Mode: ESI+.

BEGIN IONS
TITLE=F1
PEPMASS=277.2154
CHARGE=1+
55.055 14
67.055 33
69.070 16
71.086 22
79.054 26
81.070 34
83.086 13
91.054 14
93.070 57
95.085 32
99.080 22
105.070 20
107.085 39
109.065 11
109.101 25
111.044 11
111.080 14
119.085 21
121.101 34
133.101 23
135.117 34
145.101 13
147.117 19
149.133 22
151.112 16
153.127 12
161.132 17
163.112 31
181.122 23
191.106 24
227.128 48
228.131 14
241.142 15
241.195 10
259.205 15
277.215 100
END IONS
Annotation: Composition C18H29O2+; not identified further. Eluted at 3.1 min.
Peaks: 277.215: C18H29O2+ (precursor); 259.205: C18H27O+ loss of H2O; 241.195: C18H25+ loss of 2 H2O; 191.106: C12H15O2+ loss of C6H14; 181.122: C11H17O2+ loss of C7H12; 163.112: C11H15O+ loss of C7H14O; 161.132: C12H17+ loss of C6H12O2; 153.127: C10H17O+ loss of C8H12O; 151.112: C10H15O+ loss of C8H14O; 149.133: C11H17+ loss of C7H12O2; 147.117: C11H15+ loss of C7H14O2; 145.101: C11H13+ loss of C7H16O2; 135.117: C10H15+ loss of C8H14O2; 133.101: C10H13+ loss of C8H16O2; 121.101: C9H13+ loss of C9H16O2; 119.085: C9H11+ loss of C9H18O2; 111.080: C7H11O+ loss of C11H18O; 111.044: C6H7O2+ loss of C12H22; 109.101: C8H13+ loss of C10H16O2; 109.065: C7H9O+ loss of C11H20O; 107.085: C8H11+ loss of C10H18O2; 105.070: C8H9+ loss of C10H20O2; 99.080: C6H11O+ loss of C12H18O; 95.085: C7H11+ loss of C11H18O2; 93.070: C7H9+ loss of C11H20O2; 91.054: C7H7+ loss of C11H22O2; 83.086: C6H11+ loss of C12H18O2; 81.070: C6H9+ loss of C12H20O2; 79.054: C6H7+ loss of C12H22O2; 71.086: C5H11+; 69.070: C5H9+; 67.055: C5H7+; 55.055: C4H7+

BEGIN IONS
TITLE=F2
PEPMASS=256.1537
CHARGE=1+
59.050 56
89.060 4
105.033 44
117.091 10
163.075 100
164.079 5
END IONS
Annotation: Composition C13H22NO4+; not identified further. Class: Benzene and substituted derivatives. Eluted at 3.1 min.
Peaks: 163.075: C10H11O2+ loss of C3H11NO2; 117.091: C6H13O2+ loss of C7H9NO2; 105.033: C7H5O+ loss of C6H17NO3; 89.060: C4H9O2+ loss of C9H13NO2; 59.050: C3H7O+ loss of C10H15NO3

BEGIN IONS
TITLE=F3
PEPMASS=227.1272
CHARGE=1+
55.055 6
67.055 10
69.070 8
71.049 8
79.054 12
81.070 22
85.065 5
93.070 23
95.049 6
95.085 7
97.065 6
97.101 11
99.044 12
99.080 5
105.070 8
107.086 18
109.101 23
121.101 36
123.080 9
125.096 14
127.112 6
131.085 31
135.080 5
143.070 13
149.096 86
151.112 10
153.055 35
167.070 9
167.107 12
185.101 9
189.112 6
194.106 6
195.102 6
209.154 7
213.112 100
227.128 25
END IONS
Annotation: Composition C12H19O4+; not identified further. May be an in-source fragment. Eluted at 3.1 min.
Peaks: 227.128: C12H19O4+ (precursor); 213.112: C11H17O4+ loss of CH2; 195.102: C11H15O3+ loss of CH4O; 189.112: C9H17O4+ loss of C3H2; 167.107: C10H15O2+ loss of C2H4O2; 167.070: C9H11O3+ loss of C3H8O; 153.055: C8H9O3+ loss of C4H10O; 151.112: C10H15O+ loss of C2H4O3; 149.096: C10H13O+ loss of C2H6O3; 143.070: C7H11O3+ loss of C5H8O; 135.080: C9H11O+ loss of C3H8O3; 131.085: C10H11+ loss of C2H8O4; 127.112: C8H15O+ loss of C4H4O3; 125.096: C8H13O+ loss of C4H6O3; 123.080: C8H11O+ loss of C4H8O3; 121.101: C9H13+ loss of C3H6O4; 109.101: C8H13+ loss of C4H6O4; 107.086: C8H11+ loss of C4H8O4; 105.070: C8H9+ loss of C4H10O4; 99.080: C6H11O+ loss of C6H8O3; 99.044: C5H7O2+ loss of C7H12O2; 97.101: C7H13+ loss of C5H6O4; 97.065: C6H9O+ loss of C6H10O3; 95.085: C7H11+ loss of C5H8O4; 95.049: C6H7O+ loss of C6H12O3; 93.070: C7H9+ loss of C5H10O4; 85.065: C5H9O+ loss of C7H10O3; 81.070: C6H9+ loss of C6H10O4; 79.054: C6H7+ loss of C6H12O4; 71.049: C4H7O+ loss of C8H12O3; 69.070: C5H9+ loss of C7H10O4; 67.055: C5H7+ loss of C7H12O4; 55.055: C4H7+ loss of C8H12O4

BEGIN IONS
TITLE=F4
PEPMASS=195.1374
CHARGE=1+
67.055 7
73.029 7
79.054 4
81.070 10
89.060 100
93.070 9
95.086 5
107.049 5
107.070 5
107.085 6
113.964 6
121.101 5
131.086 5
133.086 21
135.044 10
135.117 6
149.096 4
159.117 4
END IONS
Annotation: C12H19O2+; most likely C12H18O2 as [M+H]+. No structure assigned. Eluted at 3.1 min.
Peaks: 159.117: C12H15+ loss of 2 H2O; 149.096: C10H13O+ loss of C2H6O; 135.117: C10H15+ loss of C2H4O2; 131.086: C10H11+ loss of C2H8O2; 121.101: C9H13+ loss of C3H6O2; 107.085: C8H11+ loss of C4H8O2; 107.049: C7H7O+ loss of C5H12O; 95.086: C7H11+ loss of C5H8O2; 93.070: C7H9+ loss of C5H10O2; 81.070: C6H9+ loss of C6H10O2; 79.054: C6H7+ loss of C6H12O2; 73.029: C3H5O2+ loss of C9H14; 67.055: C5H7+ loss of C7H12O2

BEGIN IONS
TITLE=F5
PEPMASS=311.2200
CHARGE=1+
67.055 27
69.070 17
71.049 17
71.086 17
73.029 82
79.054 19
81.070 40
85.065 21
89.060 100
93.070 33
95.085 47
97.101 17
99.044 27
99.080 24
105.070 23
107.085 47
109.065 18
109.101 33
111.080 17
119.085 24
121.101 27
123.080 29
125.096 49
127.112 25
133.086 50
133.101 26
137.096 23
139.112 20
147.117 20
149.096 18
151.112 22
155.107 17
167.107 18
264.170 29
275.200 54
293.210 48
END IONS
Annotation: Composition C18H31O4+; not identified further. Eluted at 3.1 min.
Peaks: 293.210: C18H29O3+ loss of H2O; 275.200: C18H27O2+ loss of 2 H2O; 167.107: C10H15O2+ loss of C8H16O2; 155.107: C9H15O2+ loss of C9H16O2; 151.112: C10H15O+ loss of C8H16O3; 149.096: C10H13O+ loss of C8H18O3; 147.117: C11H15+ loss of C7H16O4; 139.112: C9H15O+ loss of C9H16O3; 137.096: C9H13O+ loss of C9H18O3; 133.101: C10H13+ loss of C8H18O4; 127.112: C8H15O+ loss of C10H16O3; 125.096: C8H13O+ loss of C10H18O3; 123.080: C8H11O+ loss of C10H20O3; 121.101: C9H13+ loss of C9H18O4; 119.085: C9H11+ loss of C9H20O4; 111.080: C7H11O+; 109.101: C8H13+; 109.065: C7H9O+; 107.085: C8H11+; 105.070: C8H9+; 99.080: C6H11O+; 99.044: C5H7O2+; 97.101: C7H13+; 95.085: C7H11+; 93.070: C7H9+; 85.065: C5H9O+; 81.070: C6H9+; 79.054: C6H7+; 73.029: C3H5O2+; 71.086: C5H11+; 71.049: C4H7O+; 69.070: C5H9+; 67.055: C5H7+

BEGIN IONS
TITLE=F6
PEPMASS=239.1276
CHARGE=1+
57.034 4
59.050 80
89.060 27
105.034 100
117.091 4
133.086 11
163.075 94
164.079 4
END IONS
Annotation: C13H19O4+; most likely C13H18O4 as [M+H]+. No structure assigned. Eluted at 3.1 min.
Peaks: 163.075: C10H11O2+ loss of C3H8O2; 133.086: C6H13O3+ loss of C7H6O; 117.091: C6H13O2+ loss of C7H6O2; 105.034: C7H5O+ loss of C6H14O3; 89.060: C4H9O2+ loss of C9H10O2; 59.050: C3H7O+ loss of C10H12O3; 57.034: C3H5O+ loss of C10H14O3
Structure candidates for C13H18O4 [M+H]+, most likely first: 2-[2-(2-methoxyethoxy)ethoxy]-1-phenylethanone, COCCOCCOCC(=O)c1ccccc1, p=14%; 1-(2-hydroxypropoxy)propan-2-yl benzoate, CC(O)COCC(C)OC(=O)c1ccccc1, p=9%; something else, p=77%

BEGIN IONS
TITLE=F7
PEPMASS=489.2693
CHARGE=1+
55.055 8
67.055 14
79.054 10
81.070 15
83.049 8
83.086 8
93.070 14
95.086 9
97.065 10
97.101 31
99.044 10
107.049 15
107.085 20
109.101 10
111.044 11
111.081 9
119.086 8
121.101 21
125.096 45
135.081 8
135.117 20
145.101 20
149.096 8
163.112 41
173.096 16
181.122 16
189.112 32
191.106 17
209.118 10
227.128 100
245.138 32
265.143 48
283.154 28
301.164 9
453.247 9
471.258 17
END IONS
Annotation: Composition C24H41O10+; not identified further. Eluted at 3.1 min.
Peaks: 471.258: C24H39O9+ loss of H2O; 453.247: C24H37O8+ loss of 2 H2O; 301.164: C15H25O6+ loss of C9H16O4; 283.154: C15H23O5+; 265.143: C15H21O4+; 245.138: C12H21O5+; 227.128: C12H19O4+; 209.118: C12H17O3+; 191.106: C12H15O2+; 189.112: C9H17O4+; 181.122: C11H17O2+; 173.096: C12H13O+; 163.112: C11H15O+; 149.096: C10H13O+; 145.101: C11H13+; 135.117: C10H15+; 135.081: C9H11O+; 125.096: C8H13O+; 121.101: C9H13+; 119.086: C9H11+; 111.081: C7H11O+; 111.044: C6H7O2+; 109.101: C8H13+; 107.085: C8H11+; 107.049: C7H7O+; 99.044: C5H7O2+; 97.101: C7H13+; 97.065: C6H9O+; 95.086: C7H11+; 93.070: C7H9+; 83.086: C6H11+; 83.049: C5H7O+; 81.070: C6H9+; 79.054: C6H7+; 67.055: C5H7+; 55.055: C4H7+

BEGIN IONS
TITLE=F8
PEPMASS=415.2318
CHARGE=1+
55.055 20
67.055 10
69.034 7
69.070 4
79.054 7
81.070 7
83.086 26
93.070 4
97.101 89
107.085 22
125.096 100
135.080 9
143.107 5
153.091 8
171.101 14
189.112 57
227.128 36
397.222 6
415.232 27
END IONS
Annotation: Composition C21H35O8+; not identified further. Eluted at 3.2 min.
Peaks: 415.232: C21H35O8+ (precursor); 397.222: C21H33O7+ loss of H2O; 227.128: C12H19O4+ loss of C9H16O4; 189.112: C9H17O4+; 171.101: C9H15O3+; 153.091: C9H13O2+; 143.107: C8H15O2+; 135.080: C9H11O+; 125.096: C8H13O+; 107.085: C8H11+; 97.101: C7H13+; 93.070: C7H9+; 83.086: C6H11+; 81.070: C6H9+; 79.054: C6H7+; 69.070: C5H9+; 69.034: C4H5O+; 67.055: C5H7+; 55.055: C4H7+

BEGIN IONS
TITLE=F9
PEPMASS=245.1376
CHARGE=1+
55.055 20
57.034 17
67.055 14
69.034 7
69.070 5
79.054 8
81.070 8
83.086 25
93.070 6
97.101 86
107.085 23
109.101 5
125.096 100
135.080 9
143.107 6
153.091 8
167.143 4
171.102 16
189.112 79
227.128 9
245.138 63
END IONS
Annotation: Composition C12H21O5+; not identified further. Eluted at 3.2 min.
Peaks: 245.138: C12H21O5+ (precursor); 227.128: C12H19O4+ loss of H2O; 189.112: C9H17O4+ loss of C3H4O; 171.102: C9H15O3+ loss of C3H6O2; 167.143: C11H19O+ loss of CH2O4; 153.091: C9H13O2+ loss of C3H8O3; 143.107: C8H15O2+ loss of C4H6O3; 135.080: C9H11O+ loss of C3H10O4; 125.096: C8H13O+ loss of C4H8O4; 109.101: C8H13+ loss of C4H8O5; 107.085: C8H11+ loss of C4H10O5; 97.101: C7H13+ loss of C5H8O5; 93.070: C7H9+ loss of C5H12O5; 83.086: C6H11+ loss of C6H10O5; 81.070: C6H9+ loss of C6H12O5; 79.054: C6H7+ loss of C6H14O5; 69.070: C5H9+ loss of C7H12O5; 69.034: C4H5O+ loss of C8H16O4; 67.055: C5H7+ loss of C7H14O5; 57.034: C3H5O+ loss of C9H16O4; 55.055: C4H7+ loss of C8H14O5

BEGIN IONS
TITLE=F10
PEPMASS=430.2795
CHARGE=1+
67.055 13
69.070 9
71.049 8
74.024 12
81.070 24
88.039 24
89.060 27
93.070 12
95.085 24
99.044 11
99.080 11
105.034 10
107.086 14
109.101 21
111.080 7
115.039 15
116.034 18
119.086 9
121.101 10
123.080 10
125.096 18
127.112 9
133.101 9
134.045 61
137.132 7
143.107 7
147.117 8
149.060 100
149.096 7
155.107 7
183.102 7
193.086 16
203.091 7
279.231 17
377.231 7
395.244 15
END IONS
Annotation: C22H40NO7+; most likely C22H39NO7 as [M+H]+. No structure assigned. Class: Carboxylic acids and derivatives. Eluted at 3.2 min.
Peaks: 395.244: C22H35O6+ loss of H2O + NH3; 377.231: C22H33O5+ loss of 2 H2O + NH3; 279.231: C18H31O2+ loss of C4H9NO5; 203.091: C9H15O5+; 193.086: C11H13O3+; 183.102: C10H15O3+; 155.107: C9H15O2+; 149.096: C10H13O+; 149.060: C9H9O2+; 147.117: C11H15+; 143.107: C8H15O2+; 137.132: C10H17+; 134.045: C4H8NO4+; 133.101: C10H13+; 127.112: C8H15O+; 125.096: C8H13O+; 123.080: C8H11O+; 121.101: C9H13+; 119.086: C9H11+; 116.034: C4H6NO3+; 115.039: C5H7O3+; 111.080: C7H11O+; 109.101: C8H13+; 107.086: C8H11+; 105.034: C7H5O+; 99.080: C6H11O+; 99.044: C5H7O2+; 95.085: C7H11+; 93.070: C7H9+; 89.060: C4H9O2+; 88.039: C3H6NO2+; 81.070: C6H9+; 74.024: C2H4NO2+; 71.049: C4H7O+; 69.070: C5H9+; 67.055: C5H7+

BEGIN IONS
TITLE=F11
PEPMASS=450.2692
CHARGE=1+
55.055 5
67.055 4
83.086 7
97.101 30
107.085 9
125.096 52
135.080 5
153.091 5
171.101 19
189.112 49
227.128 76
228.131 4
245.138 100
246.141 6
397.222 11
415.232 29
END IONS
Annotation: Ion formula probably C21H40NO9+. Eluted at 3.2 min.
Peaks: 415.232: C21H35O8+ loss of H2O + NH3; 397.222: C21H33O7+ loss of 2 H2O + NH3; 245.138: C12H21O5+; 227.128: C12H19O4+; 189.112: C9H17O4+; 171.101: C9H15O3+; 153.091: C9H13O2+; 135.080: C9H11O+; 125.096: C8H13O+; 107.085: C8H11+; 97.101: C7H13+; 83.086: C6H11+; 67.055: C5H7+; 55.055: C4H7+

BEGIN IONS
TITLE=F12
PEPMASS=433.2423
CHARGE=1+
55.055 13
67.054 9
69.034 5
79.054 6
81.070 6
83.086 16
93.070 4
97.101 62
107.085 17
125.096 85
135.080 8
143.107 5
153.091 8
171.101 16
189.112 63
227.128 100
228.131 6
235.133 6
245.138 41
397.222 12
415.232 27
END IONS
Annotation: Ion formula probably C21H37O9+. Eluted at 3.2 min.
Peaks: 415.232: C21H35O8+ loss of H2O; 397.222: C21H33O7+ loss of 2 H2O; 245.138: C12H21O5+ loss of C9H16O4; 235.133: C14H19O3+ loss of C7H18O6; 227.128: C12H19O4+; 189.112: C9H17O4+; 171.101: C9H15O3+; 153.091: C9H13O2+; 143.107: C8H15O2+; 135.080: C9H11O+; 125.096: C8H13O+; 107.085: C8H11+; 97.101: C7H13+; 93.070: C7H9+; 83.086: C6H11+; 81.070: C6H9+; 79.054: C6H7+; 69.034: C4H5O+; 67.054: C5H7+; 55.055: C4H7+

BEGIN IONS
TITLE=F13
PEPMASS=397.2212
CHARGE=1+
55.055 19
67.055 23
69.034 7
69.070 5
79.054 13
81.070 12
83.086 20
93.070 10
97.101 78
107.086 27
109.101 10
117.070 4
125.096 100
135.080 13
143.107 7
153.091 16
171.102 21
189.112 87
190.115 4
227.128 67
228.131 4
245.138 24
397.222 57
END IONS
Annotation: Composition C21H33O7+; not identified further. Another ion of the same compound would help confirm this. Eluted at 3.2 min.
Peaks: 397.222: C21H33O7+ (precursor); 245.138: C12H21O5+ loss of C9H12O2; 227.128: C12H19O4+ loss of C9H14O3; 189.112: C9H17O4+; 171.102: C9H15O3+; 153.091: C9H13O2+; 143.107: C8H15O2+; 135.080: C9H11O+; 125.096: C8H13O+; 117.070: C9H9+; 109.101: C8H13+; 107.086: C8H11+; 97.101: C7H13+; 93.070: C7H9+; 83.086: C6H11+; 81.070: C6H9+; 79.054: C6H7+; 69.070: C5H9+; 69.034: C4H5O+; 67.055: C5H7+; 55.055: C4H7+

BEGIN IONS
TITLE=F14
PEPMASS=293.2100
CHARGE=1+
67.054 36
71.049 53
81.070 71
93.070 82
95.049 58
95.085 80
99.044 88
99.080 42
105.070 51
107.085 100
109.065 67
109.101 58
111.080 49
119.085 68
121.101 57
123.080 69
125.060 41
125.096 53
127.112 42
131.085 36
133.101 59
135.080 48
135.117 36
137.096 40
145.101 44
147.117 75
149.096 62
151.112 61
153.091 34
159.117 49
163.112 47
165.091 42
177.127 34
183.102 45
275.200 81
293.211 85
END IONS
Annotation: Composition C18H29O3+; not identified further. Class: Fatty Acyls. Eluted at 3.2 min.
Peaks: 293.211: C18H29O3+ (precursor); 275.200: C18H27O2+ loss of H2O; 183.102: C10H15O3+ loss of C8H14; 177.127: C12H17O+ loss of C6H12O2; 165.091: C10H13O2+ loss of C8H16O; 163.112: C11H15O+ loss of C7H14O2; 159.117: C12H15+ loss of C6H14O3; 153.091: C9H13O2+ loss of C9H16O; 151.112: C10H15O+ loss of C8H14O2; 149.096: C10H13O+ loss of C8H16O2; 147.117: C11H15+ loss of C7H14O3; 145.101: C11H13+ loss of C7H16O3; 137.096: C9H13O+ loss of C9H16O2; 135.117: C10H15+ loss of C8H14O3; 135.080: C9H11O+ loss of C9H18O2; 133.101: C10H13+ loss of C8H16O3; 131.085: C10H11+ loss of C8H18O3; 127.112: C8H15O+ loss of C10H14O2; 125.096: C8H13O+ loss of C10H16O2; 125.060: C7H9O2+ loss of C11H20O; 123.080: C8H11O+ loss of C10H18O2; 121.101: C9H13+ loss of C9H16O3; 119.085: C9H11+ loss of C9H18O3; 111.080: C7H11O+ loss of C11H18O2; 109.101: C8H13+ loss of C10H16O3; 109.065: C7H9O+ loss of C11H20O2; 107.085: C8H11+ loss of C10H18O3; 105.070: C8H9+ loss of C10H20O3; 99.080: C6H11O+ loss of C12H18O2; 99.044: C5H7O2+ loss of C13H22O; 95.085: C7H11+ loss of C11H18O3; 95.049: C6H7O+ loss of C12H22O2; 93.070: C7H9+; 81.070: C6H9+; 71.049: C4H7O+; 67.054: C5H7+

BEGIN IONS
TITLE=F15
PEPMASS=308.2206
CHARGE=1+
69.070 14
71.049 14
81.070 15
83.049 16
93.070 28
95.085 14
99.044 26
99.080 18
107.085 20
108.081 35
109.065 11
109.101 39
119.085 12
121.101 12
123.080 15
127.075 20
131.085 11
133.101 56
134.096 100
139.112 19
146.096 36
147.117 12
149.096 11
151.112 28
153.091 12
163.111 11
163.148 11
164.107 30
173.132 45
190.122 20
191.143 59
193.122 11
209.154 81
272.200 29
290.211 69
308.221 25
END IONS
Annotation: Composition C18H30NO3+; not identified further. Eluted at 3.2 min.
Peaks: 308.221: C18H30NO3+ (precursor); 290.211: C18H28NO2+ loss of H2O; 272.200: C18H26NO+ loss of 2 H2O; 209.154: C13H21O2+ loss of C5H9NO; 193.122: C12H17O2+ loss of C6H13NO; 191.143: C13H19O+ loss of C5H11NO2; 190.122: C12H16NO+ loss of C6H14O2; 173.132: C13H17+ loss of C5H13NO3; 164.107: C10H14NO+ loss of C8H16O2; 163.148: C12H19+ loss of C6H11NO3; 163.111: C11H15O+ loss of C7H15NO2; 153.091: C9H13O2+ loss of C9H17NO; 151.112: C10H15O+ loss of C8H15NO2; 149.096: C10H13O+ loss of C8H17NO2; 147.117: C11H15+ loss of C7H15NO3; 146.096: C10H12N+ loss of C8H18O3; 139.112: C9H15O+ loss of C9H15NO2; 134.096: C9H12N+ loss of C9H18O3; 133.101: C10H13+ loss of C8H17NO3; 131.085: C10H11+ loss of C8H19NO3; 127.075: C7H11O2+ loss of C11H19NO; 123.080: C8H11O+ loss of C10H19NO2; 121.101: C9H13+ loss of C9H17NO3; 119.085: C9H11+ loss of C9H19NO3; 109.101: C8H13+ loss of C10H17NO3; 109.065: C7H9O+ loss of C11H21NO2; 108.081: C7H10N+; 107.085: C8H11+; 99.080: C6H11O+; 99.044: C5H7O2+; 95.085: C7H11+; 93.070: C7H9+; 83.049: C5H7O+; 81.070: C6H9+; 71.049: C4H7O+; 69.070: C5H9+

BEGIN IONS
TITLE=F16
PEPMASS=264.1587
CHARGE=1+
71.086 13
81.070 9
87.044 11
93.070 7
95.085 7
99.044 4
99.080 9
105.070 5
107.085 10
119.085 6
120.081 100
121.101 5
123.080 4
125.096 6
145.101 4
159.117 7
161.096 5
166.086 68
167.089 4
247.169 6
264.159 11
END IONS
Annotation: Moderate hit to Phe-C6:0, CCCCCC(=O)NC(Cc1ccccc1)C(=O)O; C15H21NO3 as [M+H]+. The formula is firmer than the structure. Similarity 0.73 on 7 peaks. Eluted at 3.2 min.
Peaks: 264.159: C15H22NO3+ (precursor); 166.086: C9H12NO2+ loss of C6H10O; 120.081: C8H10N+ loss of C7H12O3; 99.080: C6H11O+ loss of C9H11NO2; 71.086: C5H11+ loss of C10H11NO3

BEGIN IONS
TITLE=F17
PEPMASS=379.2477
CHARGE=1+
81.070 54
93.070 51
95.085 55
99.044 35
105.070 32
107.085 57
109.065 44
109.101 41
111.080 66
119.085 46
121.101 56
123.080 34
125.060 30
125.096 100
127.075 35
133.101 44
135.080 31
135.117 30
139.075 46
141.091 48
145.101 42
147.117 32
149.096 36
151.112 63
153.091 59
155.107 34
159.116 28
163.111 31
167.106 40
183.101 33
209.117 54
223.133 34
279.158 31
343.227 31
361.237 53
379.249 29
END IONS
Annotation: Ion formula probably C22H35O5+. Eluted at 3.2 min.
Peaks: 379.249: C22H35O5+ (precursor); 361.237: C22H33O4+ loss of H2O; 343.227: C22H31O3+ loss of 2 H2O; 279.158: C16H23O4+ loss of C6H12O; 223.133: C13H19O3+ loss of C9H16O2; 209.117: C12H17O3+ loss of C10H18O2; 183.101: C10H15O3+ loss of C12H20O2; 167.106: C10H15O2+; 163.111: C11H15O+; 159.116: C12H15+; 155.107: C9H15O2+; 153.091: C9H13O2+; 151.112: C10H15O+; 149.096: C10H13O+; 147.117: C11H15+; 145.101: C11H13+; 141.091: C8H13O2+; 139.075: C8H11O2+; 135.117: C10H15+; 135.080: C9H11O+; 133.101: C10H13+; 127.075: C7H11O2+; 125.096: C8H13O+; 125.060: C7H9O2+; 123.080: C8H11O+; 121.101: C9H13+; 119.085: C9H11+; 111.080: C7H11O+; 109.101: C8H13+; 109.065: C7H9O+; 107.085: C8H11+; 105.070: C8H9+; 99.044: C5H7O2+; 95.085: C7H11+; 93.070: C7H9+; 81.070: C6H9+

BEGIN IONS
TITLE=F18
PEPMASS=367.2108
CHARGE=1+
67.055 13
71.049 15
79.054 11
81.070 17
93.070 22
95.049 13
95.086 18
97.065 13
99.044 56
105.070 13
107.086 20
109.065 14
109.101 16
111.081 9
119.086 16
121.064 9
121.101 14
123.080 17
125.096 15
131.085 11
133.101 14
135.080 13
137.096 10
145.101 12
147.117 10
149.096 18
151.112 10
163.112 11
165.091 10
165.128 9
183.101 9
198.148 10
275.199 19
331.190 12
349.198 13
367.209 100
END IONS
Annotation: Unassigned. Eluted at 3.2 min.

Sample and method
Source given for the study: environmental samples
Acquired on: Q Exactive
Preparation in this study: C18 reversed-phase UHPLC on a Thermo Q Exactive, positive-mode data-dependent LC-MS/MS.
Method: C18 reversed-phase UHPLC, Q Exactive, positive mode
Data set: EMP 500 Metabolomics
